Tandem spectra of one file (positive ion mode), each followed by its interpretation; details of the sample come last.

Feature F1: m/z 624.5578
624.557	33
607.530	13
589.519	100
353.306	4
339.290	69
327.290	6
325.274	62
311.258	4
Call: Peaks explained: 589.519 C38H69O4+, 339.290 C21H39O3+, 325.274 C20H37O3+. Level 3: DG 17:1_18:1 | C38H70O5 | [M+NH4]+. tR 467 s.

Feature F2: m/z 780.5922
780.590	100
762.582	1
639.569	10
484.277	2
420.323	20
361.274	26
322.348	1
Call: Fragments: 762.582 C45H81NO6P+, 639.569 C43H75O3+, 361.274 C23H37O3+. C45H83NO7P+; most likely C45H82NO7P as [M+H]+. No structure assigned. Likely class: Glycerophospholipids. tR 468 s.

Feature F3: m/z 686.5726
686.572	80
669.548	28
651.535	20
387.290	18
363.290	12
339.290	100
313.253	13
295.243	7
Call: Lipid: DG 40:6 (C43H72O5, [M+NH4]+). tR 471 s.

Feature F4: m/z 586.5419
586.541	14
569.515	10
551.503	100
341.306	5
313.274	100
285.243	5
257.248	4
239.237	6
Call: Fragments: 569.515 C35H69O5+, 551.503 C35H67O4+, 341.306 C21H41O3+, 313.274 C19H37O3+, 285.243 C17H33O3+, 239.237 C16H31O+. Fragments are those of a diacylglycerol. Mass fits DG 16:0_16:0, C35H68O5, as [M+NH4]+. tR 472 s.

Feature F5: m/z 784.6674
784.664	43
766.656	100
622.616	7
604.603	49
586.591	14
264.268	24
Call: C46H90NO8+; most likely C46H89NO8 as [M+H]+. No structure assigned. Likely class: Sphingolipids. tR 473 s.

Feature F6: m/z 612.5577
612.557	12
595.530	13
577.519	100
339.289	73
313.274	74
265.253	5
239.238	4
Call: Assigned ions: 595.530 C37H71O5+, 577.519 C37H69O4+, 339.289 C21H39O3+, 313.274 C19H37O3+, 265.253 C18H33O+, 239.238 C16H31O+. Lipid: DG 16:0_18:1 (C37H70O5, [M+NH4]+). tR 475 s.

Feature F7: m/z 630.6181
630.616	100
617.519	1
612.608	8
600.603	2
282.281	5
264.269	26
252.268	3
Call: Fragments: 612.608 C42H78NO+, 282.281 C18H36NO+, 264.269 C18H34N+. Composition C42H80NO2+; not identified further. Likely class: Sphingolipids. tR 475 s.

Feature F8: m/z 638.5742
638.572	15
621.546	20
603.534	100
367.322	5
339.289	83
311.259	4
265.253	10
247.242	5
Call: Fragment formulas: 621.546 C39H73O5+, 603.534 C39H71O4+, 339.289 C21H39O3+. Head-group and chain ions give diacylglycerol: DG 18:1_18:1, C39H72O5, [M+NH4]+. tR 480 s.

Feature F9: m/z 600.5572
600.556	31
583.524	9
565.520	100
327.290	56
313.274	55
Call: Assigned ions: 565.520 C36H69O4+, 327.290 C20H39O3+, 313.274 C19H37O3+. Lipid: DG 16:0_17:0 (C36H70O5, [M+NH4]+). tR 482 s.

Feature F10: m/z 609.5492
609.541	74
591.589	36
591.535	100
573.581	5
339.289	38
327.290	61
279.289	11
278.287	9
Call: Fragment formulas: 591.535 C38H71O4+, 339.289 C21H39O3+, 327.290 C20H39O3+. C38H73O5+; most likely C38H72O5 as [M+H]+. No structure assigned. Likely class: Glycerolipids. tR 487 s.

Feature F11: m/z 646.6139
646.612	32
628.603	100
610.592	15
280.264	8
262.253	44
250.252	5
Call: C42H80NO3+; most likely C42H79NO3 as [M+H]+. No structure assigned. Likely class: Sphingolipids. tR 487 s.

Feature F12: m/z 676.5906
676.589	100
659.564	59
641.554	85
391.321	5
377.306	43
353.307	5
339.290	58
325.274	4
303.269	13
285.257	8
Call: Fragment formulas: 659.564 C42H75O5+, 641.554 C42H73O4+, 377.306 C24H41O3+, 339.290 C21H39O3+, 303.269 C21H35O+, 285.257 C21H33+. DG 18:1_21:3, C42H74O5, [M+NH4]+; diacylglycerol by its class-specific fragments. tR 488 s.

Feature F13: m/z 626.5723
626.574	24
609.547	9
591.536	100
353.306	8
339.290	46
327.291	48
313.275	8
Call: Fragments: 591.536 C38H71O4+, 327.291 C20H39O3+. DG 17:0_18:1, C38H72O5, [M+NH4]+; diacylglycerol by its class-specific fragments. tR 489 s.

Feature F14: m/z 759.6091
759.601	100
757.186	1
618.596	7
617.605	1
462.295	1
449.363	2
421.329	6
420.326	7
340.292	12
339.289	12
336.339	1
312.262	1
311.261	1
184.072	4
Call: Unassigned. tR 490 s.

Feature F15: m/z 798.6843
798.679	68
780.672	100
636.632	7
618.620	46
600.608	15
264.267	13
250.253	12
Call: Fragment formulas: 780.672 C47H90NO7+, 618.620 C41H80NO2+. C47H92NO8+; most likely C47H91NO8 as [M+H]+. No structure assigned. Likely class: Sphingolipids. tR 490 s.

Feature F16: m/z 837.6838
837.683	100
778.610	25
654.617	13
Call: Lipid SM 42:1;O2 (C47H95N2O6P, [M+Na]+); chains and positions are not fixed. tR 491 s.

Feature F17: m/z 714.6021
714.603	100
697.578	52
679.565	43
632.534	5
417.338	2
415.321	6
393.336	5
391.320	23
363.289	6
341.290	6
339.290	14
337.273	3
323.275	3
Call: Fragment formulas: 697.578 C45H77O5+, 679.565 C45H75O4+, 415.321 C27H43O3+, 391.320 C25H43O3+, 363.289 C23H39O3+, 339.290 C21H39O3+. Lipid: DG 42:6 (C45H76O5, [M+NH4]+). tR 494 s.

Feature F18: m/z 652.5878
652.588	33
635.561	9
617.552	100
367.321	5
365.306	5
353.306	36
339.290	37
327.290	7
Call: Peaks explained: 617.552 C40H73O4+, 339.290 C21H39O3+. DG 18:1_19:1, C40H74O5, [M+NH4]+; diacylglycerol by its class-specific fragments. tR 497 s.

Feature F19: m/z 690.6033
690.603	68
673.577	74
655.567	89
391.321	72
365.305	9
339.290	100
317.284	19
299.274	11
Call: Fragments: 673.577 C43H77O5+, 655.567 C43H75O4+, 339.290 C21H39O3+. diacylglycerol; DG 18:1_22:3; C43H76O5; [M+NH4]+. tR 498 s.

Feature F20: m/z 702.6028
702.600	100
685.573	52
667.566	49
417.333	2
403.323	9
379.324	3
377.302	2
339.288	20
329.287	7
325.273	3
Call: Fragments: 685.573 C44H77O5+, 667.566 C44H75O4+. Lipid: DG 18:1_23:4 (C44H76O5, [M+NH4]+). Chain lengths come from the fragments; sn-positions and double-bond positions are open. tR 498 s.

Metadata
Method: positive mode QTOF lipidomics
Run type: pooled QC
Study: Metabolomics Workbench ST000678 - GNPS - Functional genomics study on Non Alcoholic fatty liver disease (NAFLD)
